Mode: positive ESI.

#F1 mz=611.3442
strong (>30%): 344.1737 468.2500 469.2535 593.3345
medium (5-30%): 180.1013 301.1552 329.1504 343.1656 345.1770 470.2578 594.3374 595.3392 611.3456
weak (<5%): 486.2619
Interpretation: Ion C33H47N4O7+, likely [M+H]+ of C33H46N4O7; structure open. Class: Tetrapyrroles and derivatives. Retention time: 4.0 min.
Peak formulas, by exact mass: 611.3456: C33H47N4O7+ precursor | 593.3345: C33H45N4O6+ loss of H2O | 486.2619: C31H36NO4+ | 344.1737: C22H22N3O+ | 343.1656: C19H23N2O4+ | 301.1552: C17H21N2O3+ | 180.1013: C10H14NO2+
Candidates for C33H46N4O7 [M+H]+, with the chance of each: CCC1C(C=C2NC(Cc3[nH]c(CC4NC(=O)C(C(C)O)=C4C)c(C)c3CCC(=O)O)=C(CCC(=O)O)C2C)NC(=O)C1C, p=0.06 | CC=C1C(O)NC(Cc2[nH]c(C=c3[nH]c(=C(O)C4NC(=O)C(C)C4CC)c(C)c3CCC(=O)O)c(CCC(=O)O)c2C)C1C, p=0.06 | not listed, p=0.88

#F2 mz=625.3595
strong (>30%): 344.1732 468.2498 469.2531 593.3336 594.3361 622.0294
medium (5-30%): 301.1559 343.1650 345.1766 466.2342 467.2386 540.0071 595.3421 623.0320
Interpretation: Ion C34H49N4O7+, likely [M+H]+ of C34H48N4O7; structure open. Class: Tetrapyrroles and derivatives. Retention time: 4.1 min.
Peak formulas, by exact mass: 593.3336: C33H45N4O6+ loss of CH4O | 344.1732: C22H22N3O+ | 343.1650: C19H23N2O4+

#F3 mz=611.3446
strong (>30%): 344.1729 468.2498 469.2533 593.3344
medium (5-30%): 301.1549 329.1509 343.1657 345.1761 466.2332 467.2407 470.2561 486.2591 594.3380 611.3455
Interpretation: Ion C33H47N4O7+, likely [M+H]+ of C33H46N4O7; structure open. Class: Tetrapyrroles and derivatives. Retention time: 4.0 min.
Peak formulas, by exact mass: 611.3455: C33H47N4O7+ precursor | 593.3344: C33H45N4O6+ loss of H2O | 486.2591: C26H36N3O6+ | 467.2407: C28H35O6+ | 466.2332: C26H32N3O5+ | 344.1729: C22H22N3O+ | 343.1657: C19H23N2O4+ | 301.1549: C17H21N2O3+
Candidates for C33H46N4O7 [M+H]+, with the chance of each: CCC1C(C=C2NC(Cc3[nH]c(CC4NC(=O)C(C(C)O)=C4C)c(C)c3CCC(=O)O)=C(CCC(=O)O)C2C)NC(=O)C1C, p=0.06 | CC=C1C(O)NC(Cc2[nH]c(C=c3[nH]c(=C(O)C4NC(=O)C(C)C4CC)c(C)c3CCC(=O)O)c(CCC(=O)O)c2C)C1C, p=0.06 | not listed, p=0.88

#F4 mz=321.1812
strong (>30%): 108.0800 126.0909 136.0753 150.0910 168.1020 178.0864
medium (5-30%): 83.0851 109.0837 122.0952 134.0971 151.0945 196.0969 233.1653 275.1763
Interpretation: Ion C17H25N2O4+, likely [M+H]+ of C17H24N2O4; structure open. Retention time: 4.0 min.
Peak formulas, by exact mass: 196.0969: C10H14NO3+ | 178.0864: C10H12NO2+ | 168.1020: C9H14NO2+ | 150.0910: C9H12NO+ | 136.0753: C8H10NO+ | 126.0909: C7H12NO+ | 122.0952: C8H12N+ | 108.0800: C7H10N+ | 83.0851: C6H11+

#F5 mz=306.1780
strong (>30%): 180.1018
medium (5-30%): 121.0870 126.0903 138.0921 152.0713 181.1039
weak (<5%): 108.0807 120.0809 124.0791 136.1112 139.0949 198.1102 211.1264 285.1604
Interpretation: Not annotated. Retention time: 4.0 min.

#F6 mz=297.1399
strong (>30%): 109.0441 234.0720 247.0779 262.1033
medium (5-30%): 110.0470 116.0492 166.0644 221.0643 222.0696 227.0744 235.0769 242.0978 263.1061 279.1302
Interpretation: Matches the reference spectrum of Didesmethyl-citalopram. Formula C18H17FN2O, ion [M+H]+, structure N#Cc1ccc2c(c1)COC2(CCCN)c1ccc(F)cc1. Retention time: 4.0 min.
Peak formulas, by exact mass: 247.0779: C17H10FN+• | 242.0978: C15H13FNO+ loss of C3H5N | 227.0744: C14H10FNO+• | 222.0696: C15H9FN+ loss of C3H9NO | 166.0644: C12H8N+ | 109.0441: C7H6F+ fluorobenzyl

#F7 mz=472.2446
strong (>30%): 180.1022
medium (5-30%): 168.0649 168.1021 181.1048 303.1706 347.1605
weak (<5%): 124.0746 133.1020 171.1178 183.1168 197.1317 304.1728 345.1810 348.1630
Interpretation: No annotation. Retention time: 4.1 min.

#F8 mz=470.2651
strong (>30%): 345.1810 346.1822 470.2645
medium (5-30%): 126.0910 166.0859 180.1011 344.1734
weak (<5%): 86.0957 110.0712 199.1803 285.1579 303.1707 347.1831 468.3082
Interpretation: Unassigned. Retention time: 4.0 min.

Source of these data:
Species: Homo sapiens
Mass spectrometer: maXis
Preparation in this study: Fecal extracts analysed by C18 reversed-phase UHPLC with positive-mode LC-MS/MS on a Bruker maXis Impact.
This injection: time: post supplementation; method: C18 RP-UHPLC, positive mode, Bruker maXis Impact; treatment: ketone supplementation with ketogenic diet; material: feces
Dataset: OSU - STAK - Human Fecal Samples - Ketone Supplementation
